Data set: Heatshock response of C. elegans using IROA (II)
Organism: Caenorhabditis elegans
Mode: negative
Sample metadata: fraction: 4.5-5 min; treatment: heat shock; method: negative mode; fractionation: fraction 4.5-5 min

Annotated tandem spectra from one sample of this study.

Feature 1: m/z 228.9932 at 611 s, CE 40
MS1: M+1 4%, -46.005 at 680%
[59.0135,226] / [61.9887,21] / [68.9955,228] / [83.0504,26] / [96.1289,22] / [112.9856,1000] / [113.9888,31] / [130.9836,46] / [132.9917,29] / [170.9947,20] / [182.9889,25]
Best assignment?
Ion formula C4H3F6O4-; adduct and structure open. Likely class: Organooxygen compounds. (p = 0.95).
Assigned peaks: 59.0135: C2H3O2-; 68.9955: CF3-; 112.9856: C2F3O2-

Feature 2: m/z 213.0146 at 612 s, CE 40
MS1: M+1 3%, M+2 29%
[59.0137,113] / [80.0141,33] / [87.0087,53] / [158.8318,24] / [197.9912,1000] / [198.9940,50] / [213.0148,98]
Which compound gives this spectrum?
Likely formula C7H6N2O6 ([M-H]-, ion C7H5N2O6-). (p = 0.94).
Structure candidates for C7H6N2O6 [M-H]-, most likely first: 0.10 2-Methoxy-4,6-dinitrophenol, COc1cc([N+](=O)[O-])cc([N+](=O)[O-])c1O; 0.06 3,5-dinitroguaiacol, COc1c(O)cc([N+](=O)[O-])cc1[N+](=O)[O-]; 0.04 2-methoxy-3,4-dinitrophenol, COc1c(O)ccc([N+](=O)[O-])c1[N+](=O)[O-]; 0.80 something else
Assigned peaks: 87.0087: C3H3O3-; 213.0148: C7H5N2O6- precursor

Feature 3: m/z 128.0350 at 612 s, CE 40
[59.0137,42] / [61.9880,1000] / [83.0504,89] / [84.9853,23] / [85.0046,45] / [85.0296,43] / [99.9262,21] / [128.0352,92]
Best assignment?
Ion formula C5H6NO3-; adduct and structure open. (p = 0.98).
Assigned peaks: 59.0137: C2H3O2- (loss of C3H3NO); 85.0296: C4H5O2- (loss of HNCO); 128.0352: C5H6NO3- precursor

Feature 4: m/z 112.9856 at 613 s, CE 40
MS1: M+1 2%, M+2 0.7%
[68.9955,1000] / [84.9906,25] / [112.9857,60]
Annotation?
Ion formula C2F3O2-; adduct and structure open. Likely class: Carboxylic acids and derivatives. May be an in-source fragment. (p = 0.97).
Assigned peaks: 68.9955: CF3- (loss of CO2); 112.9857: C2F3O2- precursor

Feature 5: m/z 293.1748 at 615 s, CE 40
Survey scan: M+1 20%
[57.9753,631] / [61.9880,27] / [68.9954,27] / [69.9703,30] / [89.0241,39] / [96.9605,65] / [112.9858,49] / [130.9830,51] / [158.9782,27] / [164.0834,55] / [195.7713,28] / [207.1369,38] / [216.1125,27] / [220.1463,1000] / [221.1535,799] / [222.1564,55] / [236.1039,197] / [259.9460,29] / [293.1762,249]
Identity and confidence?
Likely formula C17H26O4 ([M-H]-, ion C17H25O4-). (p = 0.99).
Assigned peaks: 220.1463: C14H20O2-•; 221.1535: C14H21O2- (loss of C3H4O2); 293.1762: C17H25O4- precursor

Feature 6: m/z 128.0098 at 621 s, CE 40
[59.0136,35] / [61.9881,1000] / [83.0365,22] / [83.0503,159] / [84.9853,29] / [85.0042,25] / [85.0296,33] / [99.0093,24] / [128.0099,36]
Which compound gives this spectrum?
Ion formula C3H2N3O3-; adduct and structure open. (p = 0.98)

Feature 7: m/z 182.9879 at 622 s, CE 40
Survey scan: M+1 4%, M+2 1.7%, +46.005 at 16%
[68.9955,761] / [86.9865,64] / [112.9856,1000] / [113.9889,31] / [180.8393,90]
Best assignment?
Ion formula C3HF6O2-; adduct and structure open. Likely class: Organooxygen compounds. (p = 0.99).
Assigned peaks: 68.9955: CF3-; 112.9856: C2F3O2- (loss of CHF3)

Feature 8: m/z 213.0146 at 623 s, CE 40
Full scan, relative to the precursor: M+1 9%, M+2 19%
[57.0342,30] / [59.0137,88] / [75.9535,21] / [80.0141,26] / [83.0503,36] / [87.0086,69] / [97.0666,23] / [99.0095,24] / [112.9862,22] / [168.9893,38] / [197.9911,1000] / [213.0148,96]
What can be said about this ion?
Likely formula C7H6N2O6 ([M-H]-, ion C7H5N2O6-). (p = 0.92).
Structure candidates for C7H6N2O6 [M-H]-, most likely first: 0.10 2-Methoxy-4,6-dinitrophenol, COc1cc([N+](=O)[O-])cc([N+](=O)[O-])c1O; 0.06 3,5-dinitroguaiacol, COc1c(O)cc([N+](=O)[O-])cc1[N+](=O)[O-]; 0.04 2-methoxy-3,4-dinitrophenol, COc1c(O)ccc([N+](=O)[O-])c1[N+](=O)[O-]; 0.80 something else
Assigned peaks: 87.0086: C3H3O3-; 213.0148: C7H5N2O6- precursor

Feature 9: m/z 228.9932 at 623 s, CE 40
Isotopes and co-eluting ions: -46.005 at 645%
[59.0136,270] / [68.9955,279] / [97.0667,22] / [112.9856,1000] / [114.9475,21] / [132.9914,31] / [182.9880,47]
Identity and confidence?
Ion formula C4H3F6O4-; adduct and structure open. Likely class: Organooxygen compounds. (p = 0.99).
Assigned peaks: 59.0136: C2H3O2-; 68.9955: CF3-; 112.9856: C2F3O2-; 182.9880: C3HF6O2- (loss of CH2O2)

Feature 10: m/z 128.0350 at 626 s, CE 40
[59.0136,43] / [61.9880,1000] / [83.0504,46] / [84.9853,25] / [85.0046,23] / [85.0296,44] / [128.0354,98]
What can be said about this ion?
Ion formula C5H6NO3-; adduct and structure open. (p = 0.98).
Assigned peaks: 59.0136: C2H3O2- (loss of C3H3NO); 85.0296: C4H5O2- (loss of HNCO); 128.0354: C5H6NO3- precursor

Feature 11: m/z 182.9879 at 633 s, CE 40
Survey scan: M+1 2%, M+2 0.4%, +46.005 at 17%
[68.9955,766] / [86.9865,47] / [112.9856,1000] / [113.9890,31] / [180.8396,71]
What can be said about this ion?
Ion formula C3HF6O2-; adduct and structure open. Likely class: Organooxygen compounds. (p = 0.99).
Assigned peaks: 68.9955: CF3-; 112.9856: C2F3O2- (loss of CHF3)

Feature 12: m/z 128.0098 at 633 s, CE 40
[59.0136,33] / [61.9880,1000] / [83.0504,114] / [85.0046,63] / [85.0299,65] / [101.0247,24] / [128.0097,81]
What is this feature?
Ion formula C3H2N3O3-; adduct and structure open. (p = 0.98).
Assigned peaks: 85.0046: C2HN2O2- (loss of HNCO); 128.0097: C3H2N3O3- precursor
